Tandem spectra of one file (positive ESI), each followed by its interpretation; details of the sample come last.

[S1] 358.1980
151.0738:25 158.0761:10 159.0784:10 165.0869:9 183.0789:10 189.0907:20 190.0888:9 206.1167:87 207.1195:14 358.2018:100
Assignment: Ion formula C21H28NO4+; adduct and structure open. Class: Isoquinolines and derivatives. Estimated probability 0.98. RT 1186 s.
Peaks:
  358.2018: C21H28NO4+ precursor
  206.1167: C12H16NO2+
  189.0907: C12H13O2+
  183.0789: C13H11O+
  151.0738: C9H11O2+

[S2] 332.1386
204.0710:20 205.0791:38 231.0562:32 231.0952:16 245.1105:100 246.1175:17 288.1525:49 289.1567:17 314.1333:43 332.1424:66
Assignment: Likely formula C17H18FN3O3 ([M+H]+, ion C17H19FN3O3+). Class: Quinolines and derivatives. Estimated probability 0.94. RT 1022 s.
Peaks:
  332.1424: C17H19FN3O3+ precursor
  314.1333: C17H17FN3O2+ (H2O lost)
  288.1525: C16H19FN3O+ (CO2 lost)
  231.0952: C13H12FN2O+
  231.0562: C12H8FN2O2+
  205.0791: C11H10FN2O+

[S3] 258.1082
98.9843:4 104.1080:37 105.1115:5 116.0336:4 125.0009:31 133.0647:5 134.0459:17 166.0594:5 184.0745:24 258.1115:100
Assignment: Ion formula C8H21NO6P+; adduct and structure open. Class: Glycerophospholipids. Estimated probability 1.00. RT 188 s.
Peaks:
  258.1115: C8H21NO6P+ precursor
  184.0745: C5H15NO4P+ (C3H6O2 lost)
  125.0009: C2H6O4P+
  116.0336: C4H6NO3+
  104.1080: C5H14NO+
  98.9843: H4O4P+

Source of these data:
Organism: Homo sapiens
MS platform: maXis
Study design: Metabolomics of human cystic fibrosis lung tissue samples analysed by mass spectrometry.
Clinical group: cystic fibrosis
Method: maXis instrument
Material: lung tissue
Study: CysticFibrosis LungTissue
Keywords: Cysticn Fibrosis, lung
Repository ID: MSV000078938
